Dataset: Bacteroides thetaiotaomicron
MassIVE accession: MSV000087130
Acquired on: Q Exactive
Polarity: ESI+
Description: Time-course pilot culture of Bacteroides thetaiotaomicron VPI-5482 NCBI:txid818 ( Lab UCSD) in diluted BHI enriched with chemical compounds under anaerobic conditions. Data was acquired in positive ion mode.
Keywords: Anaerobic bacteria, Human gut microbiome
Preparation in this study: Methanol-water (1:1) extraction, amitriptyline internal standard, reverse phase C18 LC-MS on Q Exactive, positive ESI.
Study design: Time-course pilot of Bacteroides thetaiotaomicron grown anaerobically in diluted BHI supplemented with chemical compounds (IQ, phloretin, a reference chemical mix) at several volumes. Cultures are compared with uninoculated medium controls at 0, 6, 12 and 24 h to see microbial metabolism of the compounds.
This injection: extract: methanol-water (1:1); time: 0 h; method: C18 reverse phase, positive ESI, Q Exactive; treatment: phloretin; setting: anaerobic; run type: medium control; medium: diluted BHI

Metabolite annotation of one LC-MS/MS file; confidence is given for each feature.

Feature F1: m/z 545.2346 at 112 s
399.1667 <99>(C20H23N4O5+) 328.9521 <34> 284.1391 <292>(C16H18N3O2+) 256.1448 <372>(C15H18N3O+) 244.1299 <32> 244.0947 <40> 230.1140 <38> 215.1371 <32> 170.0598 <74>(C11H8NO+) 159.0918 <306>(C10H11N2+) 147.0763 <159>(C5H11N2O3+) 130.0649 <62>(C9H8N+) 130.0497 <90>(C5H8NO3+) 125.0711 <606>(C6H9N2O+) 86.0966 <73>(C5H12N+) 86.0598 <38> 84.0445 <38> 72.0815 <32> 70.0655 <999>(C4H8N+)
Annotation: Ion C25H33N6O8+, likely [M+H]+ of C25H32N6O8; structure open. Likely class: Polypeptides.
Candidates for C25H32N6O8 [M+H]+, with the chance of each: NC(=O)CCC(NC(=O)C(CC(=O)O)NC(=O)C(Cc1c[nH]c2ccccc12)NC(=O)C1CCCN1)C(=O)O (in silico) (0.22) | none of these (0.78)

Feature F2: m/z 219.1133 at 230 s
219.1132 <205>(precursor) 191.1182 <121>(C11H15N2O+ (CO lost)) 174.0916 <67> 146.0966 <98>(C10H12N+ (C2H3NO2 lost)) 120.0809 <999>(C8H10N+ (C4H5NO2 lost))
Annotation: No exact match. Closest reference: Prolylyphenylalanine, O=C(O)C(Cc1ccccc1)N=C(O)C1CCCN1 ([M+H-H2O]+ 245.1285), shifted by -26.0157 (-C2H2). That gives C12H15N2O2+. The link is tentative.

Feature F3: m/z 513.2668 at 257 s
513.2670 <614>(precursor) 400.1849 <480>(C19H27N3NaO5+) 367.2234 <54> 303.1322 <292>(C14H20N2NaO4+) 286.1762 <104>(C13H24N3O4+) 266.1857 <50>(C14H24N3O2+) 244.1325 <58>(C15H18NO2+) 204.1003 <56>(C10H15NNaO2+) 161.8981 <59> 158.0578 <102>(C8H9NNaO+) 155.0814 <136>(C7H11N2O2+) 138.0524 <173>(C5H9NNaO2+) 136.0757 <68>(C8H10NO+) 129.1020 <110>(C6H13N2O+) 127.0868 <102>(C6H11N2O+) 120.0807 <80>(C8H10N+) 110.0714 <108>(C5H8N3+) 86.0966 <315>(C5H12N+) 86.0601 <51>(C4H8NO+) 84.0810 <113>(C5H10N+) 74.9949 <41>(C2N2Na+) 72.0811 <121>(C4H10N+) 70.0655 <999>(C4H8N+) 59.9757 <53>
Annotation: Ion C25H38N4NaO6+, likely [M+Na]+ of C25H38N4O6; structure open.
Candidates for C25H38N4O6 [M+Na]+, with the chance of each: tyrosyl-l-valyl-l-prolyl-l-leucine, CC(C)CC(NC(=O)C1CCCN1C(=O)C(NC(=O)C(N)Cc1ccc(O)cc1)C(C)C)C(=O)O (0.12) | CCC(C)C(NC(=O)C1CCCN1C(=O)C(NC(=O)C(N)Cc1ccc(O)cc1)C(C)C)C(=O)O (in silico) (0.04) | none of these (0.84)

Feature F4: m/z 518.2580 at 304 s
518.2588 <894>(precursor) 419.1909 <789>(C18H28N4NaO6+ (C5H9NO lost)) 373.1859 <202> 306.1065 <999>(C12H17N3NaO5+) 222.7495 <55> 209.0539 <109>(C7H10N2NaO4+) 184.2348 <45> 129.1025 <79>(C6H13N2O+) 104.0528 <55> 86.0967 <187>(C5H12N+) 84.0807 <49>(C5H10N+) 72.0811 <74>(C4H10N+) 70.0655 <478>(C4H8N+)
Annotation: Ion C23H37N5NaO7+, likely [M+Na]+ of C23H37N5O7; structure open. Likely class: Polypeptides.
Candidates for C23H37N5O7 [M+Na]+, with the chance of each: CCC(C)C(NC(=O)C1CCCN1C(=O)CNC(=O)C1CCC(=O)N1)C(=O)NC(C(=O)O)C(C)C (in silico) (0.15) | CC(C)CC(NC(=O)C1CCCN1C(=O)CNC(=O)C1CCC(=O)N1)C(=O)NC(C(=O)O)C(C)C (in silico) (0.07) | none of these (0.78)

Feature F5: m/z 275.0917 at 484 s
275.0904 <32>(precursor) 169.0497 <141>(C8H9O4+ from *CC(=O)c1c(O)cc(O)cc1O) 107.0492 <999>(C7H7O+ hydroxybenzyl)
Annotation: C15H14O5, seen as [M+H]+; assigned to phloretin, O=C(CCc1ccc(O)cc1)c1c(O)cc(O)cc1O.
Candidates for C15H14O5 [M+H]+, with the chance of each: phloretin, O=C(CCc1ccc(O)cc1)c1c(O)cc(O)cc1O (0.94) | none of these (0.06)

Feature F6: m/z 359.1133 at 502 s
359.1136 <45>(precursor) 341.1021 <39> 313.1074 <188>(C18H17O5+ (CH2O2 lost)) 235.0601 <53>(C12H11O5+) 207.0654 <300>(C11H11O4+) 193.0498 <64>(C10H9O4+) 165.0549 <70>(C9H9O3+) 107.0493 <999>(C7H7O+)
Annotation: Ion formula C19H19O7+; adduct and structure open.

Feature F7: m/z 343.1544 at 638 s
287.0913 <542>(C16H15O5+ (C4H8 lost)) 269.0815 <40> 193.0490 <91>(C10H9O4+) 181.0496 <999>(C9H9O4+) 163.0386 <106>(C9H7O3+) 139.0391 <395>(C7H7O3+) 107.0492 <798>(C7H7O+) 95.0160 <45>
Annotation: Ion formula C20H23O5+; adduct and structure open. Likely class: Linear 1,3-diarylpropanoids.

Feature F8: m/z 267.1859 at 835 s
267.1861 <999>(precursor) 183.0920 <527>(C12H11N2+ (C6H12 lost)) 182.0842 <21> 167.0736 <17> 166.0653 <199>(C12H8N+)
Annotation: Ion formula C18H23N2+; adduct and structure open.
Candidates for C18H22N2 [M+H]+, with the chance of each: CC(C)CC(C)N=C1C=CC(=Nc2ccccc2)C=C1 (0.16) | CCC(C)C(C)N=C1C=CC(=Nc2ccccc2)C=C1 (0.04) | none of these (0.80)
